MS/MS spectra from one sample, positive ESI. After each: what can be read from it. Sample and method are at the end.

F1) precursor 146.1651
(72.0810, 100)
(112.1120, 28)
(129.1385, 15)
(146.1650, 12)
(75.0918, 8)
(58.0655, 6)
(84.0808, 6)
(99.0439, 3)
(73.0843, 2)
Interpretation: [M+H]+, C7H19N3, NCCCCNCCCN, spermidine [level 2]. RT 136 s.
Peak formulas, by exact mass: 58.0655 = C3H8N+ | 72.0810 = C4H10N+ (*CCCCN) | 75.0918 = C3H11N2+ | 129.1385 = C7H17N2+ | 146.1650 = precursor

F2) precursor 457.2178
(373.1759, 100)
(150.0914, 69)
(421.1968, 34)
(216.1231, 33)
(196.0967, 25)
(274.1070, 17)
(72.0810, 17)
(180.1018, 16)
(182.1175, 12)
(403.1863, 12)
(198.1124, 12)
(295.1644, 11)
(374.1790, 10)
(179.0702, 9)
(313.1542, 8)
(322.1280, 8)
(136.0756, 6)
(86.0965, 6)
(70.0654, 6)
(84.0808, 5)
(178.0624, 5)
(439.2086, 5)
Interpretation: Likely formula C21H32N2O9 ([M+H]+, ion C21H33N2O9+). RT 138 s.
Peak formulas, by exact mass: 70.0654 = C4H8N+ | 72.0810 = C4H10N+ | 84.0808 = C5H10N+ | 86.0965 = C5H12N+ | 136.0756 = C8H10NO+ | 150.0914 = C9H12NO+ | 179.0702 = C10H11O3+ | 180.1018 = C10H14NO2+ | 182.1175 = C10H16NO2+ | 196.0967 = C10H14NO3+ | 198.1124 = C10H16NO3+ | 216.1231 = C10H18NO4+ | 295.1644 = C15H23N2O4+ | 313.1542 = C18H21N2O3+ | 322.1280 = C16H20NO6+ | 373.1759 = C20H25N2O5+ | 403.1863 = C21H27N2O6+ | 421.1968 = C21H29N2O7+ | 439.2086 = C21H31N2O8+

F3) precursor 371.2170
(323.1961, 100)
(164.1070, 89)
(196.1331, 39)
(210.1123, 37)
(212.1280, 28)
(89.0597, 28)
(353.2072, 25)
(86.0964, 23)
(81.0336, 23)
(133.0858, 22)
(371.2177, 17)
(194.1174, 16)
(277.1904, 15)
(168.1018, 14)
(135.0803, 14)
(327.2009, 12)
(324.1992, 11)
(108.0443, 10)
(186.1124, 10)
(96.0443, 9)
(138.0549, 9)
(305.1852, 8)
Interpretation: Tentative composition C18H31N2O6+. RT 126 s.
Peak formulas, by exact mass: 81.0336 = C5H5O+ | 86.0964 = C5H12N+ | 89.0597 = C4H9O2+ | 96.0443 = C5H6NO+ | 108.0443 = C6H6NO+ | 133.0858 = C6H13O3+ | 135.0803 = C9H11O+ | 138.0549 = C7H8NO2+ | 164.1070 = C10H14NO+ | 168.1018 = C9H14NO2+ | 186.1124 = C9H16NO3+ | 194.1174 = C11H16NO2+ | 196.1331 = C11H18NO2+ | 210.1123 = C11H16NO3+ | 212.1280 = C11H18NO3+ | 277.1904 = C16H25N2O2+ | 305.1852 = C17H25N2O3+ | 323.1961 = C17H27N2O4+ | 353.2072 = C18H29N2O5+ | 371.2177 = precursor

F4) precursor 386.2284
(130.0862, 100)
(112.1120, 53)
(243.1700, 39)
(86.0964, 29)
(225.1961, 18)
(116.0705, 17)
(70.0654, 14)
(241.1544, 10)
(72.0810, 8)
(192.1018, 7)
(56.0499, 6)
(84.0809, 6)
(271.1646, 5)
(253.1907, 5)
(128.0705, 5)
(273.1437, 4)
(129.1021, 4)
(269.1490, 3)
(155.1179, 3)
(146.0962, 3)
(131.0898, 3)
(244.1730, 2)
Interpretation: Likely formula C18H31N3O6 ([M+H]+, ion C18H32N3O6+). Likely class: Carboxylic acids and derivatives. RT 176 s.
Peak formulas, by exact mass: 56.0499 = C3H6N+ | 70.0654 = C4H8N+ | 72.0810 = C4H10N+ | 84.0809 = C5H10N+ | 86.0964 = C5H12N+ | 112.1120 = C7H14N+ | 116.0705 = C5H10NO2+ | 128.0705 = C6H10NO2+ | 130.0862 = C6H12NO2+ | 192.1018 = C11H14NO2+ | 225.1961 = C13H25N2O+ | 241.1544 = C12H21N2O3+ | 243.1700 = C12H23N2O3+ | 253.1907 = C14H25N2O2+ | 271.1646 = C13H23N2O4+ | 273.1437 = C12H21N2O5+

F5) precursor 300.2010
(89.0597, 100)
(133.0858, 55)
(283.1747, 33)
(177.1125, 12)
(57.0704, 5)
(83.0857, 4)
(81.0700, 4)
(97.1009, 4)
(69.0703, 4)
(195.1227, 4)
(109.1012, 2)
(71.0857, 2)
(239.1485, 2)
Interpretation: Hexaethylene glycol, OCCOCCOCCOCCOCCOCCO; C12H26O7, [M+NH4]+. No standard was run. Likely class: Organooxygen compounds. RT 494 s.
Chance of each structure for C12H26O7 [M+NH4]+: Hexaethylene glycol, OCCOCCOCCOCCOCCOCCO, p=0.93 | none of these, p=0.07
Peak formulas, by exact mass: 57.0704 = C4H9+ | 81.0700 = C6H9+ | 83.0857 = C6H11+ | 89.0597 = C4H9O2+ (*CCOCCO) | 97.1009 = C7H13+ | 133.0858 = C6H13O3+ (*CCOCCOCCO) | 283.1747 = C12H27O7+

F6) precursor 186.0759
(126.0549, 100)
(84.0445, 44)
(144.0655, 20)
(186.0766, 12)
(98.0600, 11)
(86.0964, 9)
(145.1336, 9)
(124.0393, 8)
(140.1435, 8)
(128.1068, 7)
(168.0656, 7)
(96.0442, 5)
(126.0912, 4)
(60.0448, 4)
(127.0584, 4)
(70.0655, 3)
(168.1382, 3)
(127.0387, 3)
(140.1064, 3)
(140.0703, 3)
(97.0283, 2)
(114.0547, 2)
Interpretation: Ion formula C8H12NO4+; adduct and structure open. RT 487 s.
Chance of each structure: CC(=O)NC1C2OCC(O2)C(O)C1O as [M+H-H2O]+, p=0.06 | N-acetylglucosamine, CC(=O)NC1C(O)OC(CO)C(O)C1O as [M+H-2H2O]+, p=0.05 | CC(=O)NC1=CC(O)C(CO)OC1O as [M+H-H2O]+, p=0.03 | none of these, p=0.86
Peak formulas, by exact mass: 60.0448 = C2H6NO+ | 84.0445 = C4H6NO+ | 86.0964 = C5H12N+ | 96.0442 = C5H6NO+ | 98.0600 = C5H8NO+ | 124.0393 = C6H6NO2+ | 126.0549 = C6H8NO2+ | 144.0655 = C6H10NO3+ | 168.0656 = C8H10NO3+ | 186.0766 = precursor

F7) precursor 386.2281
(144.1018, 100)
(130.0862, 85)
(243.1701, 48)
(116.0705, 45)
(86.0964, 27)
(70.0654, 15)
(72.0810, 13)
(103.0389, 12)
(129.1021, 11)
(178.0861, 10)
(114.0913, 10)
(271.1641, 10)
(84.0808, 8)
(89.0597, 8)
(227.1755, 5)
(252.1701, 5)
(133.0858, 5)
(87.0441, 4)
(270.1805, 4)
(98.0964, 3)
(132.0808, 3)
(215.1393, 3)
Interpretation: Likely formula C18H31N3O6 ([M+H]+, ion C18H32N3O6+). Likely class: Carboxylic acids and derivatives. RT 127 s.
Peak formulas, by exact mass: 70.0654 = C4H8N+ | 72.0810 = C4H10N+ | 84.0808 = C5H10N+ | 86.0964 = C5H12N+ | 87.0441 = C4H7O2+ | 89.0597 = C4H9O2+ | 103.0389 = C4H7O3+ | 114.0913 = C6H12NO+ | 116.0705 = C5H10NO2+ | 129.1021 = C6H13N2O+ | 130.0862 = C6H12NO2+ | 133.0858 = C6H13O3+ | 144.1018 = C7H14NO2+ | 178.0861 = C10H12NO2+ | 227.1755 = C12H23N2O2+ | 243.1701 = C12H23N2O3+ | 252.1701 = C13H22N3O2+ | 271.1641 = C13H23N2O4+

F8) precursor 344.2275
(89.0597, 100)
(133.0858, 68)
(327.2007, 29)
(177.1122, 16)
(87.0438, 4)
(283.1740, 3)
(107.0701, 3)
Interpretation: heptaethylene glycol, OCCOCCOCCOCCOCCOCCOCCO; C14H30O8, [M+NH4]+. No standard was run. Likely class: Organooxygen compounds. RT 473 s.
Chance of each structure for C14H30O8 [M+NH4]+: heptaethylene glycol, OCCOCCOCCOCCOCCOCCOCCO, p=0.96 | none of these, p=0.04
Peak formulas, by exact mass: 89.0597 = C4H9O2+ (*CCOCCO) | 133.0858 = C6H13O3+ (*CCOCCOCCO) | 177.1122 = C8H17O4+ (*CCOCCOCCOCCO) | 327.2007 = C14H31O8+

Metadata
Organism: Homo sapiens
Acquired on: Q Exactive
Study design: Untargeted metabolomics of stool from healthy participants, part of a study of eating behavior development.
Sample: method: C18 RP-UHPLC, Q Exactive, positive mode; extract: ethanol-water (9:1); material: stool; clinical group: healthy
Project: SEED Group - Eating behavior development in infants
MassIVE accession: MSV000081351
